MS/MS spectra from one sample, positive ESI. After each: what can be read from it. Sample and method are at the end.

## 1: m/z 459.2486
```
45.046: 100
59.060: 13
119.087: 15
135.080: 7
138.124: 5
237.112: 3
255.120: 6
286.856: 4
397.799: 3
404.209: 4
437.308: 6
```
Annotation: No confident match or formula.

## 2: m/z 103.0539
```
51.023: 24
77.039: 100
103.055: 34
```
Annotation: Ion formula C8H7+; adduct and structure open. Likely class: Benzene and substituted derivatives. Possibly formed in the source.
Peak assignments: 103.055 C8H7+ (precursor); 77.039 C6H5+ loss of C2H2; 51.023 C4H3+ loss of C4H4

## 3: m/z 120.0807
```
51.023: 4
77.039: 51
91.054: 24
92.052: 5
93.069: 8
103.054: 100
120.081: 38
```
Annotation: Ion formula C8H10N+; adduct and structure open.
Peak assignments: 120.081 C8H10N+ (precursor); 103.054 C8H7+ loss of NH3; 93.069 C7H9+ loss of HCN; 91.054 C7H7+ loss of CH3N; 77.039 C6H5+ loss of C2H5N

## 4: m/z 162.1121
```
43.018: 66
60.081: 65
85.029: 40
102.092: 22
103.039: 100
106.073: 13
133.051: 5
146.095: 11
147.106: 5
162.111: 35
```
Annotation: Ion formula C7H16NO3+; adduct and structure open. Likely class: Organonitrogen compounds.
Peak assignments: 162.111 C7H16NO3+ (precursor); 103.039 C4H7O3+ loss of C3H9N; 102.092 C5H12NO+ loss of C2H4O2; 85.029 C4H5O2+ loss of C3H11NO; 60.081 C3H10N+; 43.018 C2H3O+

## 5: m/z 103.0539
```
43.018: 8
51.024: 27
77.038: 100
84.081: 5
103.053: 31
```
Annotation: Ion formula C8H7+; adduct and structure open.
Peak assignments: 103.053 C8H7+ (precursor); 77.038 C6H5+ loss of C2H2; 51.024 C4H3+ loss of C4H4

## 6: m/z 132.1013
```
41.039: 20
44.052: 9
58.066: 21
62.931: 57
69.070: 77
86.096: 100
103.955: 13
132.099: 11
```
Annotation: Ion C6H14NO2+, likely [M+H]+ of C6H13NO2; structure open. Likely class: Carboxylic acids and derivatives.
Peak assignments: 86.096 C5H12N+ loss of CH2O2; 69.070 C5H9+ loss of CH5NO2; 58.066 C3H8N+ loss of C3H6O2; 41.039 C3H5+ loss of C3H9NO2
Possible structures for C6H13NO2 [M+H]+ (probability): Isoleucine, CCC(C)C(N)C(=O)O: 0.15; Leucine, CC(C)CC(N)C(=O)O: 0.06; something else: 0.79

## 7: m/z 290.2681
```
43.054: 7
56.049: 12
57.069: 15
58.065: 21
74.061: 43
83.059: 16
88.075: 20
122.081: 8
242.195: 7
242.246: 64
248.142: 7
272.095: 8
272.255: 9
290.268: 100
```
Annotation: Ion formula C16H36NO3+; adduct and structure open. Likely class: Organonitrogen compounds.
Peak assignments: 290.268 C16H36NO3+ (precursor); 242.246 C15H32NO+ loss of CH4O2; 122.081 C4H12NO3+; 88.075 C4H10NO+; 74.061 C3H8NO+; 58.065 C3H8N+; 57.069 C4H9+; 56.049 C3H6N+; 43.054 C3H7+
Possible structures for C16H35NO3 [M+H]+ (probability): N,N-bis(2-hydroxyethyl)dodecan-1-amine oxide, CCCCCCCCCCCC[N+]([O-])(CCO)CCO: 0.52; something else: 0.48

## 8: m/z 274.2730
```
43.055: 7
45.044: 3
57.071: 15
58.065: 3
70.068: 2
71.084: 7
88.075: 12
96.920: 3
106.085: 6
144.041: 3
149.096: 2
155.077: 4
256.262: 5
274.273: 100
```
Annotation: Ion formula C16H36NO2+; adduct and structure open.
Peak assignments: 274.273 C16H36NO2+ (precursor); 256.262 C16H34NO+ loss of H2O; 88.075 C4H10NO+; 71.084 C5H11+; 58.065 C3H8N+; 57.071 C4H9+; 43.055 C3H7+
Possible structures (probability): Lauryldiethanolamine, CCCCCCCCCCCCN(CCO)CCO as [M+H]+: 0.24; Palmitic acid, CCCCCCCCCCCCCCCC(=O)O as [M+NH4]+: 0.07; something else: 0.69

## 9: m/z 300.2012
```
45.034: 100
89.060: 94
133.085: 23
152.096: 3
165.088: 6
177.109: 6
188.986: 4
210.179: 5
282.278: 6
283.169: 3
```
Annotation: C12H26O7, seen as [M+NH4]+; assigned to Hexaethylene glycol, OCCOCCOCCOCCOCCOCCO.
Peak assignments: 133.085 C6H13O3+ (*CCOCCOCCO); 89.060 C4H9O2+ (*CCOCCO); 45.034 C2H5O+
Possible structures for C12H26O7 [M+NH4]+ (probability): Hexaethylene glycol, OCCOCCOCCOCCOCCOCCO: 0.91; something else: 0.09

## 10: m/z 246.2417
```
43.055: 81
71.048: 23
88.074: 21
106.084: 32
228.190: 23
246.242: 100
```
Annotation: Ion formula C14H32NO2+; adduct and structure open.
Peak assignments: 246.242 C14H32NO2+ (precursor); 88.074 C4H10NO+; 43.055 C3H7+
Possible structures for C14H28O2 [M+NH4]+ (probability): Myristic acid, CCCCCCCCCCCCCC(=O)O: 0.30; something else: 0.70

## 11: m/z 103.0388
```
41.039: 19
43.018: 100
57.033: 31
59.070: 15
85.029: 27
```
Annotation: Ion formula C4H7O3+; adduct and structure open.
Peak assignments: 85.029 C4H5O2+ loss of H2O; 57.033 C3H5O+ loss of CH2O2; 43.018 C2H3O+ loss of C2H4O2; 41.039 C3H5+ loss of CH2O3

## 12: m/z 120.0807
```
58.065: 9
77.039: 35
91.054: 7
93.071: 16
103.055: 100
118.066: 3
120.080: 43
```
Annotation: Ion formula C8H10N+; adduct and structure open.
Peak assignments: 120.080 C8H10N+ (precursor); 103.055 C8H7+ loss of NH3; 91.054 C7H7+ loss of CH3N; 77.039 C6H5+ loss of C2H5N

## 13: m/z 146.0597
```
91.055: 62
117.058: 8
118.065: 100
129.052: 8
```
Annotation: Ion formula C9H8NO+; adduct and structure open.
Peak assignments: 118.065 C8H8N+ loss of CO; 91.055 C7H7+ loss of C2HNO

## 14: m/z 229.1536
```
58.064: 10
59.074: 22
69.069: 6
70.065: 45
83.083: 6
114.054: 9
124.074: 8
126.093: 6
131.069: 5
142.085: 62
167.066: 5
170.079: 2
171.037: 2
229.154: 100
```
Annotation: Ion formula C11H21N2O3+; adduct and structure open. Likely class: Carboxylic acids and derivatives.
Peak assignments: 229.154 C11H21N2O3+ (precursor); 142.085 C7H12NO2+ loss of C4H9NO; 131.069 C6H11O3+ loss of C5H10N2; 70.065 C4H8N+; 69.069 C5H9+
Possible structures for C11H20N2O3 [M]+ (probability): Tmap, CC(C(=O)N1CCCC1C(=O)[O-])[N+](C)(C)C: 0.30; something else: 0.70

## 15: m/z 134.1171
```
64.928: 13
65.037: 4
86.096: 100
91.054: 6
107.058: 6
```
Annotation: Ion C6H16NO2+, likely [M+H]+ of C6H15NO2; structure open.
Peak assignments: 86.096 C5H12N+ loss of CH4O2

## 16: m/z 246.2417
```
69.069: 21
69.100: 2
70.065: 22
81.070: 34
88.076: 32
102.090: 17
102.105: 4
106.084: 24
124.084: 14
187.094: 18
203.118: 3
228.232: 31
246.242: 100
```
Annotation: Ion C14H32NO2+, likely [M+H]+ of C14H31NO2; structure open.
Peak assignments: 246.242 C14H32NO2+ (precursor); 228.232 C14H30NO+ loss of H2O; 88.076 C4H10NO+; 81.070 C6H9+; 70.065 C4H8N+; 69.069 C5H9+
Possible structures (probability): 2-[decyl(2-hydroxyethyl)amino]ethanol, CCCCCCCCCCN(CCO)CCO as [M+H]+: 0.34; Myristic acid, CCCCCCCCCCCCCC(=O)O as [M+NH4]+: 0.08; something else: 0.58

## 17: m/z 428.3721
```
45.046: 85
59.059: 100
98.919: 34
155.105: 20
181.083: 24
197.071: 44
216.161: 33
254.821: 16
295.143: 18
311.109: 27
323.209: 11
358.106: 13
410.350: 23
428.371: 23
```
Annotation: Unassigned.

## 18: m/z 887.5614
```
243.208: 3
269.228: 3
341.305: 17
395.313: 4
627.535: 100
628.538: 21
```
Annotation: Ion C47H84O13P+, likely [M+H]+ of C47H83O13P; structure open. Likely class: Glycerophospholipids.
Peak assignments: 627.535 C41H71O4+; 395.313 C24H43O4+; 341.305 C21H41O3+

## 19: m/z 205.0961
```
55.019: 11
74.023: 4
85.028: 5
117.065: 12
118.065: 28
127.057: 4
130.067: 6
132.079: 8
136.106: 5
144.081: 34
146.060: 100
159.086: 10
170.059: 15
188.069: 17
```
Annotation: [M+H]+ of Tryptophan (C11H12N2O2); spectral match. NC(Cc1c[nH]c2ccccc12)C(=O)O. Compound class: Indoles and derivatives.
Peak assignments: 170.059 C11H8NO+ loss of H2O + NH3; 146.060 C9H8NO+ loss of C2H5NO; 144.081 C10H10N+ loss of CH3NO2; 118.065 C8H8N+ (*c1c[nH]c2ccccc12); 117.065 C4H9N2O2+ loss of C7H4; 74.023 C2H4NO2+

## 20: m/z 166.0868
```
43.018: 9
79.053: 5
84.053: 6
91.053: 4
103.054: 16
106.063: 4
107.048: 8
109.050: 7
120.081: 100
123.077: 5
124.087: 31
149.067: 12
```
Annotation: C9H11NO2, seen as [M+H]+; assigned to Phenylalanine, NC(Cc1ccccc1)C(=O)O. Likely class: Carboxylic acids and derivatives.
Peak assignments: 120.081 C8H10N+ phenylalanine immonium; 103.054 C8H7+ loss of CH5NO2; 79.053 C6H7+ (*c1ccccc1); 43.018 C2H3O+
Possible structures for C9H11NO2 [M+H]+ (probability): Phenylalanine, NC(Cc1ccccc1)C(=O)O: 0.91; something else: 0.09

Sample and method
Sample origin: Homo sapiens
Acquired on: 6545 Q-TOF LC/MS
Study: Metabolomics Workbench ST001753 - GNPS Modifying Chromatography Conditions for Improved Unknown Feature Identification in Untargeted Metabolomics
